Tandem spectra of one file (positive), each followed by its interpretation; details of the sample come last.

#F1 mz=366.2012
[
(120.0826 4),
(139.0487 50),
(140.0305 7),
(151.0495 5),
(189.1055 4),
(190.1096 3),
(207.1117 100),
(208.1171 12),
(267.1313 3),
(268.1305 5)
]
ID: C18H28N3O5+; most likely C18H27N3O5 as [M+H]+. No structure assigned. Likely class: Carboxylic acids and derivatives. It comes off at 460 s.
Peak formulas, by exact mass: m/z 268.1305 C17H18NO2+ (loss of CH10N2O3); m/z 207.1117 C11H15N2O2+ (loss of C7H13NO3); m/z 151.0495 C7H7N2O2+; m/z 139.0487 C6H7N2O2+

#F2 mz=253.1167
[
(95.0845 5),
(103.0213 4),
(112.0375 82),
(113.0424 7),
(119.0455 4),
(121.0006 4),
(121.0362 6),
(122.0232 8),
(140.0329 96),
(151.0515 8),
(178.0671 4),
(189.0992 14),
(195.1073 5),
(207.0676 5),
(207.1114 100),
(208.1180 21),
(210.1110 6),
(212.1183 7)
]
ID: C12H17N2O4+; most likely C12H16N2O4 as [M+H]+. No structure assigned. Likely class: Carboxylic acids and derivatives. It comes off at 472 s.
Possible structures for C12H16N2O4 [M+H]+ (probability): CC(C)CC(NC(=O)c1cccc(=O)[nH]1)C(=O)O, p=0.07; CC(C)CC(NC(=O)c1ncccc1O)C(=O)O (in silico), p=0.05; CCC(C)C(NC(=O)c1ncccc1O)C(=O)O, p=0.03; something else, p=0.85
Peak formulas, by exact mass: m/z 210.1110 C11H16NO3+ (loss of HNCO); m/z 208.1180 C11H16N2O2+•; m/z 207.1114 C11H15N2O2+ (loss of CH2O2); m/z 140.0329 C6H6NO3+ (loss of C6H11NO); m/z 122.0232 C6H4NO2+ (loss of C6H13NO2); m/z 112.0375 C5H6NO2+ (loss of C7H11NO2); m/z 95.0845 C7H11+ (loss of C5H6N2O4)

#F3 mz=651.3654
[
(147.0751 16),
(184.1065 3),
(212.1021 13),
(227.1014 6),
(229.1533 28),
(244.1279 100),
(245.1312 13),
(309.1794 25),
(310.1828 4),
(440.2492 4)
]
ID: C31H51N6O9+; most likely C31H50N6O9 as [M+H]+. No structure assigned. It comes off at 410 s.
Peak formulas, by exact mass: m/z 244.1279 C10H18N3O4+; m/z 229.1533 C11H21N2O3+; m/z 212.1021 C9H14N3O3+; m/z 147.0751 C5H11N2O3+

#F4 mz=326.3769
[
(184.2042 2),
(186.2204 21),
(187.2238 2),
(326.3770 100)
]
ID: [M]+ of C22H48N: Didecyl-dimethylammonium, CCCCCCCCCC[N+](C)(C)CCCCCCCCCC, or an isomer much like it. Likely class: Organonitrogen compounds. It comes off at 469 s.
Possible structures for C22H48N [M]+ (probability): Didecyl-dimethylammonium, CCCCCCCCCC[N+](C)(C)CCCCCCCCCC, p=0.96; something else, p=0.04
Peak formulas, by exact mass: m/z 326.3770 precursor; m/z 186.2204 C12H28N+ (loss of C10H20); m/z 184.2042 C12H26N+ (loss of C10H22)

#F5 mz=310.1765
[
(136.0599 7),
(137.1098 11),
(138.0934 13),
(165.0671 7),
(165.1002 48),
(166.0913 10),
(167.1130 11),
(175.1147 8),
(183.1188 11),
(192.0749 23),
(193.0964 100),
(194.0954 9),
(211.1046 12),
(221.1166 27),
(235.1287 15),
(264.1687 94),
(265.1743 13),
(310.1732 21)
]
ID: C15H24N3O4+; most likely C15H23N3O4 as [M+H]+. No structure assigned. Likely class: Carboxylic acids and derivatives. It comes off at 500 s.
Peak formulas, by exact mass: m/z 310.1732 precursor; m/z 264.1687 C14H22N3O2+ (loss of CH2O2); m/z 235.1287 C12H17N3O2+•; m/z 221.1166 C13H17O3+ (loss of C2H7N3O); m/z 211.1046 C10H15N2O3+ (loss of C5H9NO); m/z 194.0954 C14H12N+ (loss of CH12N2O4); m/z 193.0964 C10H13N2O2+ (loss of C5H11NO2); m/z 192.0749 C9H10N3O2+ (loss of C6H14O2); m/z 165.1002 C9H13N2O+ (loss of C6H11NO3); m/z 136.0599 C4H10NO4+ (loss of C11H14N2)

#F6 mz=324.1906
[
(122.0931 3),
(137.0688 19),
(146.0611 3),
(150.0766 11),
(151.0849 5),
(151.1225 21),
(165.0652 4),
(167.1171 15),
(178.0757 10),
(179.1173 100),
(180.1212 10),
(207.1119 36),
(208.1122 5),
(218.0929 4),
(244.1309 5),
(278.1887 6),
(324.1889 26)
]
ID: C16H26N3O4+; most likely C16H25N3O4 as [M+H]+. No structure assigned. Likely class: Carboxylic acids and derivatives. It comes off at 414 s.
Peak formulas, by exact mass: m/z 324.1889 precursor; m/z 244.1309 C15H18NO2+ (loss of CH8N2O2); m/z 207.1119 C11H15N2O2+ (loss of C5H11NO2); m/z 179.1173 C10H15N2O+ (loss of C6H11NO3); m/z 178.0757 C14H10+•; m/z 167.1171 C9H15N2O+ (loss of C7H11NO3); m/z 151.1225 C9H15N2+ (loss of C7H11NO4); m/z 151.0849 C8H11N2O+ (loss of C8H15NO3); m/z 150.0766 C8H10N2O+•; m/z 137.0688 C7H9N2O+ (loss of C9H17NO3)

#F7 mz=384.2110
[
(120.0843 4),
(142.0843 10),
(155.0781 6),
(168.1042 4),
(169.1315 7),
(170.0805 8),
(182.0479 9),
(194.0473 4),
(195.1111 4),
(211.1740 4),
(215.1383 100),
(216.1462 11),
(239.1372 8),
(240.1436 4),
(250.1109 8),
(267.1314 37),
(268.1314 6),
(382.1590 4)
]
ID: C18H30N3O6+; most likely C18H29N3O6 as [M+H]+. No structure assigned. It comes off at 383 s.
Peak formulas, by exact mass: m/z 268.1314 C17H18NO2+ (loss of CH12N2O4); m/z 267.1314 C13H19N2O4+ (loss of C5H11NO2); m/z 239.1372 C12H19N2O3+ (loss of C6H11NO3); m/z 215.1383 C10H19N2O3+ (loss of C8H11NO3); m/z 195.1111 C10H15N2O2+ (loss of C8H15NO4); m/z 170.0805 C8H12NO3+; m/z 169.1315 C9H17N2O+; m/z 142.0843 C7H12NO2+

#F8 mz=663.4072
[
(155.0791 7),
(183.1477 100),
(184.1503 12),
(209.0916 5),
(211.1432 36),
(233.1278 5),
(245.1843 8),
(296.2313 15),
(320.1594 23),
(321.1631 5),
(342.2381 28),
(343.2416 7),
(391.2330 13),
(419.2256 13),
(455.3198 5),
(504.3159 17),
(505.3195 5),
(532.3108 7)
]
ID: C33H55N6O8+; most likely C33H54N6O8 as [M+H]+. No structure assigned. Likely class: Polypeptides. It comes off at 366 s.
Peak formulas, by exact mass: m/z 455.3198 C23H43N4O5+; m/z 419.2256 C21H31N4O5+; m/z 391.2330 C20H31N4O4+; m/z 296.2313 C16H30N3O2+; m/z 245.1843 C12H25N2O3+; m/z 233.1278 C13H17N2O2+; m/z 211.1432 C11H19N2O2+; m/z 209.0916 C10H13N2O3+; m/z 183.1477 C10H19N2O+

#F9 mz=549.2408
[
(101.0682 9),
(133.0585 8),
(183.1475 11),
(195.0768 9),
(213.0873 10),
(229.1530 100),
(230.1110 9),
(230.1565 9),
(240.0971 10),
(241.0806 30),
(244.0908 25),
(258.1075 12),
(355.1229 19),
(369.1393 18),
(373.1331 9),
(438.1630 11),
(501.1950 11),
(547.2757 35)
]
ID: No confident match or formula. It comes off at 391 s.

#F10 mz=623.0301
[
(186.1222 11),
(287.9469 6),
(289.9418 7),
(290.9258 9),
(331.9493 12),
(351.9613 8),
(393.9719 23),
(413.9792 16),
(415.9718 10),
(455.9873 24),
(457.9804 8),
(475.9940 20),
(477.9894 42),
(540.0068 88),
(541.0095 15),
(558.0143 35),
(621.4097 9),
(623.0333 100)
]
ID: Not annotated. It comes off at 497 s.

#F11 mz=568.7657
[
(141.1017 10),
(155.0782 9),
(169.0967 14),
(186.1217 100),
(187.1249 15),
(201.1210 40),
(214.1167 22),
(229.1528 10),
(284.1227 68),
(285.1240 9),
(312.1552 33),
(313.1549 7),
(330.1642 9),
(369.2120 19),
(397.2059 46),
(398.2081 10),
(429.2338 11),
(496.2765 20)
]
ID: Unknown. It comes off at 381 s.

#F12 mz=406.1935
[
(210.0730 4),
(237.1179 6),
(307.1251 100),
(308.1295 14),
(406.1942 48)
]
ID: C18H29N3NaO6+; most likely C18H29N3O6 as [M+Na]+. No structure assigned. It comes off at 385 s.
Peak formulas, by exact mass: m/z 406.1942 precursor; m/z 237.1179 C10H18N2NaO3+ (loss of C8H11NO3)

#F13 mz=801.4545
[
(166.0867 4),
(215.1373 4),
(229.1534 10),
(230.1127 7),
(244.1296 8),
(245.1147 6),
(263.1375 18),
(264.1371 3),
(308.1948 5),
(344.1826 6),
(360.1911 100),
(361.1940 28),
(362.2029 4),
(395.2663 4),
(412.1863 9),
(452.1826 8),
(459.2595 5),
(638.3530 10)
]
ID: No confident match or formula. It comes off at 377 s.

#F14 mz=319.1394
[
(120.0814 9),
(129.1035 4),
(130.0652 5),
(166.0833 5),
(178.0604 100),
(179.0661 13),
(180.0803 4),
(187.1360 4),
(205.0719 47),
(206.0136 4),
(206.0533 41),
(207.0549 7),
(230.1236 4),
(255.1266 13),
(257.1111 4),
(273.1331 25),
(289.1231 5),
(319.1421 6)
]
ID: C15H19N4O4+; most likely C15H18N4O4 as [M+H]+. No structure assigned. Likely class: Carboxylic acids and derivatives. It comes off at 379 s.
Peak formulas, by exact mass: m/z 273.1331 C14H17N4O2+ (loss of CH2O2); m/z 206.0533 C9H8N3O3+ (loss of C6H11NO); m/z 205.0719 C11H11NO3+•; m/z 178.0604 C8H8N3O2+ (loss of C7H11NO2)

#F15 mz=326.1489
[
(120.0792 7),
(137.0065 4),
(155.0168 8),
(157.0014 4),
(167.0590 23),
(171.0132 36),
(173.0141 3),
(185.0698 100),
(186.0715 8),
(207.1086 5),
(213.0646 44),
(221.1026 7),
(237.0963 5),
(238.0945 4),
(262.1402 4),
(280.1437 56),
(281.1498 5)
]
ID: C18H20N3O3+; most likely C18H19N3O3 as [M+H]+. No structure assigned. It comes off at 530 s.
Possible structures for C18H19N3O3 [M+H]+ (probability): CC(C)CC(NC(=O)c1cc2c(cn1)[nH]c1ccccc12)C(=O)O, p=0.51; CCC(C)C(NC(=O)c1cc2c(cn1)[nH]c1ccccc12)C(=O)O, p=0.07; something else, p=0.42
Peak formulas, by exact mass: m/z 280.1437 C17H18N3O+ (loss of CH2O2); m/z 238.0945 C14H12N3O+ (loss of C4H8O2); m/z 213.0646 C12H9N2O2+ (loss of C6H11NO); m/z 185.0698 C11H9N2O+ (loss of C7H11NO2); m/z 167.0590 C11H7N2+ (loss of C7H13NO3); m/z 120.0792 C8H10N+

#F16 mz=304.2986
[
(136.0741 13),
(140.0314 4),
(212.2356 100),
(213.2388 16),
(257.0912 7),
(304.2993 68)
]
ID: Ion formula C21H38N+; adduct and structure open. Likely class: Benzene and substituted derivatives. It comes off at 425 s.
Peak formulas, by exact mass: m/z 304.2993 precursor; m/z 212.2356 C14H30N+ (loss of C7H8)

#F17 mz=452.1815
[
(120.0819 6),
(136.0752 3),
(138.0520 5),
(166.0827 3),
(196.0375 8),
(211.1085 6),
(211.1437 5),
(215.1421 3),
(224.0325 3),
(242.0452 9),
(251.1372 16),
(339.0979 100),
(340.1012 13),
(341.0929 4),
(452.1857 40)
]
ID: C19H31N3NaO6S+; most likely C19H31N3O6S as [M+Na]+. No structure assigned. Likely class: Carboxylic acids and derivatives. It comes off at 376 s.
Peak formulas, by exact mass: m/z 138.0520 C5H9NNaO2+

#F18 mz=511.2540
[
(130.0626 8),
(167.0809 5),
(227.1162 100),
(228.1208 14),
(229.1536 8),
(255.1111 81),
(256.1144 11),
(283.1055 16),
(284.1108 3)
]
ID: C27H35N4O6+; most likely C27H34N4O6 as [M+H]+. No structure assigned. It comes off at 390 s.
Peak formulas, by exact mass: m/z 283.1055 C16H15N2O3+; m/z 255.1111 C15H15N2O2+; m/z 229.1536 C11H21N2O3+; m/z 227.1162 C14H15N2O+; m/z 167.0809 C8H11N2O2+

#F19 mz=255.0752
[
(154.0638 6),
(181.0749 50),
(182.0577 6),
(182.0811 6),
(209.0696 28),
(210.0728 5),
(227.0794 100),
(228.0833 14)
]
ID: C14H11N2O3+; most likely C14H10N2O3 as [M+H]+. No structure assigned. It comes off at 421 s.
Possible structures for C14H10N2O3 [M+H]+ (probability): 9H-Pyrido(3,4-b)indole-3-carboxylic acid, 1-acetyl-, CC(=O)c1nc(C(=O)O)cc2c1[nH]c1ccccc12, p=0.15; O=C(O)c1cc2c([nH]c3ccccc32)c(C=CO)n1 (in silico), p=0.10; something else, p=0.75
Peak formulas, by exact mass: m/z 227.0794 C13H11N2O2+ (loss of CO); m/z 209.0696 C13H9N2O+ (loss of CH2O2); m/z 182.0577 C12H8NO+ (loss of C2H3NO2); m/z 181.0749 C12H9N2+ (loss of C2H2O3); m/z 154.0638 C11H8N+ (loss of C3H3NO3)

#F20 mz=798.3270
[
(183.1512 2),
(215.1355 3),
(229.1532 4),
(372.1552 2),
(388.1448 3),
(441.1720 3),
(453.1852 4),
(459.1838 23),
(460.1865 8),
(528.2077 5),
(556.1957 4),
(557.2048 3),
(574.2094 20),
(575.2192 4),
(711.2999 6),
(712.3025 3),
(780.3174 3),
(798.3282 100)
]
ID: Not annotated. It comes off at 447 s.

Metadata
Acquired on: maXis
Preparation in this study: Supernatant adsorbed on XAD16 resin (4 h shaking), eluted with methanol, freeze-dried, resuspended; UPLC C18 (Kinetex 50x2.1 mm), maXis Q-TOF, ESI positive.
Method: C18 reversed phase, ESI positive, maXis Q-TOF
Run type: medium control
Medium: BHI liquid medium
Project: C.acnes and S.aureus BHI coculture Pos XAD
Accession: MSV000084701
